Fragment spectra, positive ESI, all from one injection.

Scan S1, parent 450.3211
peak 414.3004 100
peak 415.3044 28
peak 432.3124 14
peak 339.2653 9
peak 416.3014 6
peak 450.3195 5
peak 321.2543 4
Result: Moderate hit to Glycoursodeoxycholic acid, CC(CCC(=O)NCC(=O)O)C1CCC2C3C(O)CC4CC(O)CCC4(C)C3CCC12C; C26H43NO5 as [M+H]+. The formula is firmer than the structure. The spectrum does not separate it from Glycohyodeoxycholic acid (CC(CCC(=O)NCC(=O)O)C1CCC2C3CC(O)C4CC(O)CCC4(C)C3CCC12C). Eluted at 295 s.
Peaks: m/z 321.2543 C24H33+; m/z 339.2653 C24H35O+; m/z 414.3004 C26H40NO3+; m/z 450.3195 C26H44NO5+ precursor

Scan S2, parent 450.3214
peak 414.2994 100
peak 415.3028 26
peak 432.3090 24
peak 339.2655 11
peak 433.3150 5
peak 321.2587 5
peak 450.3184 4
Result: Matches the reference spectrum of Glycoursodeoxycholic acid. Formula C26H43NO5, ion [M+H]+, structure C12(C)CCC(O)CC1CC(O)C1C2CCC2(C)C(C(C)CCC(=O)NCC(=O)O)CCC12. Ambiguous: Glycohyodeoxycholic acid (CC(CCC(=O)NCC(=O)O)C1CCC2C3CC(O)C4CC(O)CCC4(C)C3CCC12C) fits too. Eluted at 296 s.
Peaks: m/z 339.2655 C24H35O+; m/z 414.2994 C26H40NO3+; m/z 432.3090 C26H42NO4+; m/z 450.3184 C26H44NO5+ precursor

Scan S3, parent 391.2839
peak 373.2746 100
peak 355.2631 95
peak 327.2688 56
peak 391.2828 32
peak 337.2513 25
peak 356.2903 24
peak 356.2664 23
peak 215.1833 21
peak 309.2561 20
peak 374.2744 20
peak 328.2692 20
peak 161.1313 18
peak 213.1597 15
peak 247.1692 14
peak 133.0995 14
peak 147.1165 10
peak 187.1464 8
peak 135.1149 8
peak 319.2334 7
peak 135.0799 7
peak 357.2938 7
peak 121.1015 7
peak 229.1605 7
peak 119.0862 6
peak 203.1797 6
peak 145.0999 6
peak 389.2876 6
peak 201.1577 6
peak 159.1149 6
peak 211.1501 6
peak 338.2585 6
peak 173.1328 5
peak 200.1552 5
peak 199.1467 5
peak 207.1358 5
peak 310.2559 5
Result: Tentative: 12-Ketolithocholic acid (C24H38O4, [M+H]+), C1CC2C(CC(=O)C3(C)C(C(C)CCC(=O)O)CCC23)C2(C)CCC(O)CC12, or a close isomer. Eluted at 299 s.
Peaks: m/z 121.1015 C9H13+; m/z 133.0995 C10H13+; m/z 135.1149 C10H15+; m/z 145.0999 C11H13+; m/z 147.1165 C11H15+; m/z 159.1149 C12H15+; m/z 161.1313 C12H17+; m/z 173.1328 C13H17+; m/z 187.1464 C14H19+; m/z 199.1467 C15H19+; m/z 247.1692 C16H23O2+; m/z 309.2561 C23H33+; m/z 327.2688 C23H35O+; m/z 337.2513 C24H33O+; m/z 355.2631 C24H35O2+; m/z 373.2746 C24H37O3+; m/z 391.2828 C24H39O4+ precursor

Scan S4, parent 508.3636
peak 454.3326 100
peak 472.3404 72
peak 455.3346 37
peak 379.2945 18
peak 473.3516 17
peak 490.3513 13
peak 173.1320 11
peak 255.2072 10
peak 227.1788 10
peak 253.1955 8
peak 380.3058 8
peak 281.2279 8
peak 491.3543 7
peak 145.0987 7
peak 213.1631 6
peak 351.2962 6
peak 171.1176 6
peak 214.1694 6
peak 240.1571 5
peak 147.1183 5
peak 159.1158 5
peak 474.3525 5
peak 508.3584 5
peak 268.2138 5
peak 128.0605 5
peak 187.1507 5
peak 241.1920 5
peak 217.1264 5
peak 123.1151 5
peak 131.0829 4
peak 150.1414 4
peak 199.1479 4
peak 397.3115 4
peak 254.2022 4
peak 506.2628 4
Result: Ion C29H50NO6+, likely [M+H]+ of C29H49NO6; structure open. Eluted at 299 s.
Peaks: m/z 123.1151 C9H15+; m/z 159.1158 C12H15+; m/z 173.1320 C13H17+; m/z 199.1479 C15H19+; m/z 213.1631 C16H21+; m/z 227.1788 C17H23+; m/z 240.1571 C13H22NO3+; m/z 241.1920 C18H25+; m/z 253.1955 C19H25+; m/z 255.2072 C19H27+; m/z 379.2945 C27H39O+; m/z 454.3326 C29H44NO3+; m/z 472.3404 C29H46NO4+; m/z 490.3513 C29H48NO5+; m/z 508.3584 C29H50NO6+ precursor

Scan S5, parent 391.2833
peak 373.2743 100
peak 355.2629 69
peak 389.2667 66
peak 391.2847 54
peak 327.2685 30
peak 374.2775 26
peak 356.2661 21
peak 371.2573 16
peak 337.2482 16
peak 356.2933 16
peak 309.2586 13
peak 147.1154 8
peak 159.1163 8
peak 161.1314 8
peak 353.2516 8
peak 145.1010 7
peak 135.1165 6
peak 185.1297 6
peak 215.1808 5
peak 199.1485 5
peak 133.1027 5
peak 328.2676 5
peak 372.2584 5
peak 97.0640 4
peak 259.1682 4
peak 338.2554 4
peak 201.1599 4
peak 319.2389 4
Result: Ion formula C24H39O4+; adduct and structure open. Class: Steroids and steroid derivatives. Eluted at 300 s.
Peaks: m/z 97.0640 C6H9O+; m/z 135.1165 C10H15+; m/z 145.1010 C11H13+; m/z 147.1154 C11H15+; m/z 159.1163 C12H15+; m/z 161.1314 C12H17+; m/z 199.1485 C15H19+; m/z 259.1682 C17H23O2+; m/z 319.2389 C24H31+; m/z 327.2685 C23H35O+; m/z 337.2482 C24H33O+; m/z 355.2629 C24H35O2+; m/z 373.2743 C24H37O3+; m/z 391.2847 C24H39O4+ precursor

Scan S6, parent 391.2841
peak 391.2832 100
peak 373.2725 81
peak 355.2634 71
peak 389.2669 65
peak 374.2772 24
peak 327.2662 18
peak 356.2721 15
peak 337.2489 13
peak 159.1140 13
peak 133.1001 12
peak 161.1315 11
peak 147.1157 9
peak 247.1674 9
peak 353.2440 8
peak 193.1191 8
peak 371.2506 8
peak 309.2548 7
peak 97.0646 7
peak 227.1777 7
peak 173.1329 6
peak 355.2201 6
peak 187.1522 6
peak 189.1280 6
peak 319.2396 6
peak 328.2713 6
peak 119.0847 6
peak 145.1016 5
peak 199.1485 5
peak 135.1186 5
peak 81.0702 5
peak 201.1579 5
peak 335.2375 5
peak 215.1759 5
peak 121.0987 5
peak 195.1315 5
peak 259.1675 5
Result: Ion formula C24H39O4+; adduct and structure open. Class: Steroids and steroid derivatives. Eluted at 301 s.
Peaks: m/z 81.0702 C6H9+; m/z 97.0646 C6H9O+; m/z 119.0847 C9H11+; m/z 133.1001 C10H13+; m/z 145.1016 C11H13+; m/z 147.1157 C11H15+; m/z 161.1315 C12H17+; m/z 199.1485 C15H19+; m/z 227.1777 C17H23+; m/z 247.1674 C16H23O2+; m/z 259.1675 C17H23O2+; m/z 309.2548 C23H33+; m/z 319.2396 C24H31+; m/z 327.2662 C23H35O+; m/z 337.2489 C24H33O+; m/z 355.2634 C24H35O2+; m/z 373.2725 C24H37O3+; m/z 391.2832 C24H39O4+ precursor

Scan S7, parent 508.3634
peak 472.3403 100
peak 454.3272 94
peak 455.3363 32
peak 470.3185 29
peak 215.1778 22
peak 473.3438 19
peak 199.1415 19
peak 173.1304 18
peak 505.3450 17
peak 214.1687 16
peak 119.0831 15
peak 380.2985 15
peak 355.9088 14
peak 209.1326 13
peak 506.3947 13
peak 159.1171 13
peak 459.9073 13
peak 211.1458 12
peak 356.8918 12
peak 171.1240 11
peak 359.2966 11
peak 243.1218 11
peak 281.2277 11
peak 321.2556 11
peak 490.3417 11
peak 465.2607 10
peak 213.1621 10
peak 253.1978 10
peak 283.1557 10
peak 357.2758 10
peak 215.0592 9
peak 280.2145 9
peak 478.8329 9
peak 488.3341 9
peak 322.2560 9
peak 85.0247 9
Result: Ion C29H50NO6+, likely [M+H]+ of C29H49NO6; structure open. Class: Steroids and steroid derivatives. Eluted at 301 s.
Peaks: m/z 159.1171 C12H15+; m/z 173.1304 C13H17+; m/z 209.1326 C16H17+; m/z 211.1458 C16H19+; m/z 213.1621 C16H21+; m/z 215.1778 C16H23+; m/z 243.1218 C12H19O5+; m/z 322.2560 C16H36NO5+; m/z 357.2758 C24H37O2+; m/z 380.2985 C19H42NO6+; m/z 454.3272 C29H44NO3+; m/z 455.3363 C26H47O6+; m/z 472.3403 C29H46NO4+

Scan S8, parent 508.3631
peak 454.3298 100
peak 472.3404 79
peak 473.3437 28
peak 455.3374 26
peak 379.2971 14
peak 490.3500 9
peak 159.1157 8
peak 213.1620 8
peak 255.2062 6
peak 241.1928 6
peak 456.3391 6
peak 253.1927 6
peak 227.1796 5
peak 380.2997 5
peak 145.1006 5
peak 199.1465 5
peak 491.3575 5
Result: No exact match. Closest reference: trihydroxycholestanoic acid, CC(CCCC(C)C1CCC2C3C(O)CC4CC(O)CCC4(C)C3CC(O)C12C)C(=O)O ([M+H]+ 451.3418), shifted by +57.0215 (+C2H3NO). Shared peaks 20, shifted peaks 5. Formula C29H49NO6, [M+H]+. Treat the relationship as a lead only. Eluted at 303 s.
Peaks: m/z 145.1006 C11H13+; m/z 159.1157 C12H15+; m/z 199.1465 C15H19+; m/z 213.1620 C16H21+; m/z 241.1928 C18H25+; m/z 253.1927 C19H25+; m/z 379.2971 C27H39O+; m/z 454.3298 C29H44NO3+; m/z 472.3404 C29H46NO4+

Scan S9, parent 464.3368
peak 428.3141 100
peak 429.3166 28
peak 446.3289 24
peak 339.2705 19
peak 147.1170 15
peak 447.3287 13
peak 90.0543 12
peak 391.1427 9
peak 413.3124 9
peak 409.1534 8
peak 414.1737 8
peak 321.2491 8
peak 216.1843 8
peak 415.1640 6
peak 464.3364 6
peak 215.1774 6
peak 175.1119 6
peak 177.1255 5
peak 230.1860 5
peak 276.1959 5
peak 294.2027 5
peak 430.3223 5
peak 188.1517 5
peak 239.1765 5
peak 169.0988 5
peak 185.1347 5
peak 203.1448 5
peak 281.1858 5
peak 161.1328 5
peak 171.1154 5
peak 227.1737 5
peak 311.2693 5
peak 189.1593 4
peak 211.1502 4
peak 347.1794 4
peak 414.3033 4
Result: Ion C27H46NO5+, likely [M+H]+ of C27H45NO5; structure open. Eluted at 303 s.
Peaks: m/z 90.0543 C3H8NO2+; m/z 147.1170 C11H15+; m/z 161.1328 C12H17+; m/z 169.0988 C13H13+; m/z 171.1154 C13H15+; m/z 175.1119 C12H15O+; m/z 177.1255 C12H17O+; m/z 215.1774 C16H23+; m/z 239.1765 C18H23+; m/z 276.1959 C17H26NO2+; m/z 294.2027 C17H28NO3+; m/z 311.2693 C23H35+; m/z 428.3141 C27H42NO3+; m/z 464.3364 C27H46NO5+ precursor

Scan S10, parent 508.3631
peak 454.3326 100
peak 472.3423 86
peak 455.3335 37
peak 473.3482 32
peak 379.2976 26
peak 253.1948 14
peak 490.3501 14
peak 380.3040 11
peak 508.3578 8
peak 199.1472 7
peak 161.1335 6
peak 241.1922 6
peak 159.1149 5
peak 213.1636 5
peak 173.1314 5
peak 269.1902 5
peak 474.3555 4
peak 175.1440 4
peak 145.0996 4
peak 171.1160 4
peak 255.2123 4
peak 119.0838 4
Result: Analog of trihydroxycholestanoic acid (CC(CCCC(C)C1CCC2C3C(O)CC4CC(O)CCC4(C)C3CC(O)C12C)C(=O)O); mass difference +57.0215, +C2H3NO. (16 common, 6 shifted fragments) Likely C29H49NO6, observed as [M+H]+. Treat the relationship as a lead only. Eluted at 305 s.
Peaks: m/z 119.0838 C9H11+; m/z 145.0996 C11H13+; m/z 159.1149 C12H15+; m/z 171.1160 C13H15+; m/z 173.1314 C13H17+; m/z 199.1472 C15H19+; m/z 213.1636 C16H21+; m/z 241.1922 C18H25+; m/z 253.1948 C19H25+; m/z 379.2976 C27H39O+; m/z 454.3326 C29H44NO3+; m/z 472.3423 C29H46NO4+; m/z 508.3578 C29H50NO6+ precursor

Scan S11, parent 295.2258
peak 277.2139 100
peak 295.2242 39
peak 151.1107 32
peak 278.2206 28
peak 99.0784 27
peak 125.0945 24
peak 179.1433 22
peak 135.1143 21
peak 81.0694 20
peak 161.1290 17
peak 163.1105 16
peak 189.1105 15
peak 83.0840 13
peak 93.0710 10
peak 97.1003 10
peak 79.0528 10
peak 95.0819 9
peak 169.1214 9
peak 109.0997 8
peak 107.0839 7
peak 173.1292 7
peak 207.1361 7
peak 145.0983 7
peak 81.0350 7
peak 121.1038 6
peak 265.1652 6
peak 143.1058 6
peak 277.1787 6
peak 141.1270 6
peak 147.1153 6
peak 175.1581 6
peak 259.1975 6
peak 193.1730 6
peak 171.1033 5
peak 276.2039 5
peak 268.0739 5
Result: Ion formula C18H31O3+; adduct and structure open. Eluted at 305 s.
Peaks: m/z 79.0528 C6H7+; m/z 81.0694 C6H9+; m/z 83.0840 C6H11+; m/z 97.1003 C7H13+; m/z 107.0839 C8H11+; m/z 109.0997 C8H13+; m/z 125.0945 C8H13O+; m/z 141.1270 C9H17O+; m/z 143.1058 C8H15O2+; m/z 147.1153 C11H15+; m/z 151.1107 C10H15O+; m/z 163.1105 C11H15O+; m/z 169.1214 C10H17O2+; m/z 179.1433 C12H19O+; m/z 207.1361 C13H19O2+; m/z 277.2139 C18H29O2+; m/z 295.2242 C18H31O3+ precursor

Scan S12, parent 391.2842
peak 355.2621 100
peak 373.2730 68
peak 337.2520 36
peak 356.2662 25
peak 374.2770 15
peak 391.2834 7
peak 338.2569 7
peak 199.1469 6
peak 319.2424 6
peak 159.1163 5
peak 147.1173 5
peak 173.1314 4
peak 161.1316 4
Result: Ion formula C24H39O4+; adduct and structure open. Possibly formed in the source. Eluted at 306 s.
Peaks: m/z 147.1173 C11H15+; m/z 159.1163 C12H15+; m/z 161.1316 C12H17+; m/z 173.1314 C13H17+; m/z 199.1469 C15H19+; m/z 319.2424 C24H31+; m/z 337.2520 C24H33O+; m/z 355.2621 C24H35O2+; m/z 373.2730 C24H37O3+; m/z 391.2834 C24H39O4+ precursor

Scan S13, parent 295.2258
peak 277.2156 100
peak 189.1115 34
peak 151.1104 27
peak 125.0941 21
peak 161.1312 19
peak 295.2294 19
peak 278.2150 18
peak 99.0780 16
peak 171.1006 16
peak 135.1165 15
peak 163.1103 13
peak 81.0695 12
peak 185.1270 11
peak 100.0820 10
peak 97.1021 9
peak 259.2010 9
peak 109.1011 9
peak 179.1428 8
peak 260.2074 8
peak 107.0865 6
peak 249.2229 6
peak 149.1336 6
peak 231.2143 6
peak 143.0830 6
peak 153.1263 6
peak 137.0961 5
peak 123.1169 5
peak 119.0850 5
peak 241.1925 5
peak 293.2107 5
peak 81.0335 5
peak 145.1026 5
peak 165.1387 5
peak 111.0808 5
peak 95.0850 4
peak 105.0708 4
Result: Ion formula C18H31O3+; adduct and structure open. Eluted at 306 s.
Peaks: m/z 81.0335 C5H5O+; m/z 81.0695 C6H9+; m/z 95.0850 C7H11+; m/z 109.1011 C8H13+; m/z 111.0808 C7H11O+; m/z 119.0850 C9H11+; m/z 123.1169 C9H15+; m/z 125.0941 C8H13O+; m/z 135.1165 C10H15+; m/z 137.0961 C9H13O+; m/z 151.1104 C10H15O+; m/z 153.1263 C10H17O+; m/z 161.1312 C12H17+; m/z 163.1103 C11H15O+; m/z 171.1006 C9H15O3+; m/z 179.1428 C12H19O+; m/z 241.1925 C18H25+; m/z 277.2156 C18H29O2+

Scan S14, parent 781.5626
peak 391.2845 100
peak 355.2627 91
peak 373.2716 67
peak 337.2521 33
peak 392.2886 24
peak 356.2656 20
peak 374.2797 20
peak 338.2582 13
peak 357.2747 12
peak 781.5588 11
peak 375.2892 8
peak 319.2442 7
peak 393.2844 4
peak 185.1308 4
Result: Ion formula C48H77O8+; adduct and structure open. Class: Steroids and steroid derivatives. Eluted at 306 s.
Peaks: m/z 185.1308 C14H17+; m/z 319.2442 C17H35O5+; m/z 337.2521 C24H33O+; m/z 355.2627 C24H35O2+; m/z 357.2747 C24H37O2+; m/z 373.2716 C24H37O3+; m/z 375.2892 C24H39O3+; m/z 391.2845 C24H39O4+; m/z 393.2844 C20H41O7+; m/z 781.5588 C48H77O8+ precursor

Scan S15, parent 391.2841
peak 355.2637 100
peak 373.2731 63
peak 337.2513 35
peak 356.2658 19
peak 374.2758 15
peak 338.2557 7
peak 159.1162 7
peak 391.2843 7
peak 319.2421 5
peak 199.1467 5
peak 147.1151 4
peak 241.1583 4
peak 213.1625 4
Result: Ion formula C24H39O4+; adduct and structure open. Possibly formed in the source. Eluted at 306 s.
Peaks: m/z 147.1151 C11H15+; m/z 159.1162 C12H15+; m/z 199.1467 C15H19+; m/z 213.1625 C16H21+; m/z 319.2421 C24H31+; m/z 337.2513 C24H33O+; m/z 355.2637 C24H35O2+; m/z 373.2731 C24H37O3+; m/z 391.2843 C24H39O4+ precursor

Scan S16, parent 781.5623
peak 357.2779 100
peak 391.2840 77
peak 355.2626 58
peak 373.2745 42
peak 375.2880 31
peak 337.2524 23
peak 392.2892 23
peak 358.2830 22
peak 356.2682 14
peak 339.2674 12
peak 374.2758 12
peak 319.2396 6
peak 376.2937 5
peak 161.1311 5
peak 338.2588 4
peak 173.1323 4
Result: Ion formula C48H77O8+; adduct and structure open. Eluted at 307 s.
Peaks: m/z 161.1311 C12H17+; m/z 173.1323 C13H17+; m/z 319.2396 C24H31+; m/z 337.2524 C24H33O+; m/z 339.2674 C24H35O+; m/z 355.2626 C24H35O2+; m/z 357.2779 C24H37O2+; m/z 373.2745 C24H37O3+; m/z 375.2880 C24H39O3+; m/z 391.2840 C24H39O4+

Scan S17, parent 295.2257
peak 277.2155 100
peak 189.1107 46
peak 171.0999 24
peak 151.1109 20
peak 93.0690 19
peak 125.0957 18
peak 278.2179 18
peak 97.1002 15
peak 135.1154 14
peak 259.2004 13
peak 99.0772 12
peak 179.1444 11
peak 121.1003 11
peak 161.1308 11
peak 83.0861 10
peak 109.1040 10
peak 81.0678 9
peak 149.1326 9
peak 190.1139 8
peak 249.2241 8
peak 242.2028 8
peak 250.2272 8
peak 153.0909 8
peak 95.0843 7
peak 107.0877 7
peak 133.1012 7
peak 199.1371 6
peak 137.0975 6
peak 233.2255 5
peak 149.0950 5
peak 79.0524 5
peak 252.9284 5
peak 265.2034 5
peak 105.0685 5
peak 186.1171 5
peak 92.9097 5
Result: Ion formula C18H31O3+; adduct and structure open. Eluted at 307 s.
Peaks: m/z 83.0861 C6H11+; m/z 93.0690 C7H9+; m/z 95.0843 C7H11+; m/z 97.1002 C7H13+; m/z 105.0685 C8H9+; m/z 121.1003 C9H13+; m/z 125.0957 C8H13O+; m/z 133.1012 C10H13+; m/z 135.1154 C10H15+; m/z 149.0950 C10H13O+; m/z 149.1326 C11H17+; m/z 151.1109 C10H15O+; m/z 153.0909 C9H13O2+; m/z 161.1308 C12H17+; m/z 171.0999 C9H15O3+; m/z 233.2255 C17H29+; m/z 277.2155 C18H29O2+

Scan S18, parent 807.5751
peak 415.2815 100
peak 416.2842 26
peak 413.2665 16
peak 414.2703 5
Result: Ion formula C48H80NaO8+; adduct and structure open. Class: Steroids and steroid derivatives. Eluted at 308 s.

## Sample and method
Source: Homo sapiens
Instrument: maXis
Study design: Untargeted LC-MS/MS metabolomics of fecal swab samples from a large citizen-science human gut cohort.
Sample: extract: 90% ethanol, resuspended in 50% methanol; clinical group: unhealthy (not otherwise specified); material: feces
Study: AmericanGut3K dataset
Accession: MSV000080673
